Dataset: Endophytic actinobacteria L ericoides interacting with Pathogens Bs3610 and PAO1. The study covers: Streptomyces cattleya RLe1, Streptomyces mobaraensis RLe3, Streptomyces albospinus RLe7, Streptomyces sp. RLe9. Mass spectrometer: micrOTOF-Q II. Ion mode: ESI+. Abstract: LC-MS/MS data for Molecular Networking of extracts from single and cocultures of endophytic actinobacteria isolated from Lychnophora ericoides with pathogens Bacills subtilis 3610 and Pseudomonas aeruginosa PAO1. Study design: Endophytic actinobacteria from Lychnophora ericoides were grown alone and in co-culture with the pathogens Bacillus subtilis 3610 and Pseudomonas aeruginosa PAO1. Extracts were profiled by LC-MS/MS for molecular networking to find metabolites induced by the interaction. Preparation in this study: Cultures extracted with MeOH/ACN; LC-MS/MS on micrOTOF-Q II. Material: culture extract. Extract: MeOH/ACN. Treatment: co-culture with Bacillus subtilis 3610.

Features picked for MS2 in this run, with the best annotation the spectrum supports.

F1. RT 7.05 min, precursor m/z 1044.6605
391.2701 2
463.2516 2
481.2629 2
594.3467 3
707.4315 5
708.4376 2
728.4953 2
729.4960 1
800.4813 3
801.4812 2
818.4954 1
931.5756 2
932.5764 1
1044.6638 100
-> Best ion formula, uncertain: C52H91N7NaO13+. Class: Peptidomimetics. Estimated probability 0.65.
Structure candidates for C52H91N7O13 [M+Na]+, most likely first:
  0.06 CCC(C)CCCCCCCC1CC(=O)NC(CCC(=O)O)C(=O)NC(CC(C)C)C(=O)NC(CC(C)C)C(=O)NC(C(C)C)C(=O)NC(CC(=O)O)C(=O)NC(CC(C)C)C(=O)NC(CC(C)C)C(=O)O1
  0.06 CCC(C)C1NC(=O)C(CC(C)C)NC(=O)C(CC(=O)O)NC(=O)C(C(C)C)NC(=O)C(CC(C)C)NC(=O)C(CC(C)C)NC(=O)C(CCC(=O)O)NC(=O)CC(CCCCCCCCC(C)C)OC1=O
  0.04 Surfactin B, CC(C)CCCCCCCCC1CC(=O)NC(CCC(=O)O)C(=O)NC(CC(C)C)C(=O)NC(CC(C)C)C(=O)NC(C(C)C)C(=O)NC(CC(=O)O)C(=O)NC(CC(C)C)C(=O)NC(CC(C)C)C(=O)O1
  0.84 other

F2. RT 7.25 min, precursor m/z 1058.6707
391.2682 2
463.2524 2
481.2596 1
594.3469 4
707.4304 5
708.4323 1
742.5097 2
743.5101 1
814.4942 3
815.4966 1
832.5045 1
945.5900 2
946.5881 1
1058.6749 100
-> Ion C53H93N7NaO13+, likely [M+Na]+ of C53H93N7O13; structure open. Class: Peptidomimetics. Estimated probability 0.83.

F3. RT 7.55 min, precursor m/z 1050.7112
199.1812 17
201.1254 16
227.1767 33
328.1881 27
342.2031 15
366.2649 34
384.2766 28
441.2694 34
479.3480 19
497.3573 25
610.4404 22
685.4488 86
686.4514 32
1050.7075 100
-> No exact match. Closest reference: Surfactin B, CC(C)CCCCCCCCC1CC(=O)NC(CCC(=O)O)C(=O)NC(CC(C)C)C(=O)NC(CC(C)C)C(=O)NC(C(C)C)C(=O)NC(CC(=O)O)C(=O)NC(CC(C)C)C(=O)NC(CC(C)C)C(=O)O1 ([M+H]+ 1022.6748), shifted by +28.0313 (+C2H4). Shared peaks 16, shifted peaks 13. Formula C54H95N7O13, [M+H]+. Treat the relationship as a lead only.
Assigned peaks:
  227.1767 C12H23N2O2+
  1050.7075 C54H96N7O13+ precursor

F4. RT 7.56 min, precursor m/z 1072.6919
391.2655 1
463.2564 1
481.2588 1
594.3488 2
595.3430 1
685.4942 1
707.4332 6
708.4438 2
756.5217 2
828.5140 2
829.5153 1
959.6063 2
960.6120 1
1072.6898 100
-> Ion C54H95N7NaO13+; neutral C54H95N7O13, RDBE 11; structure open.
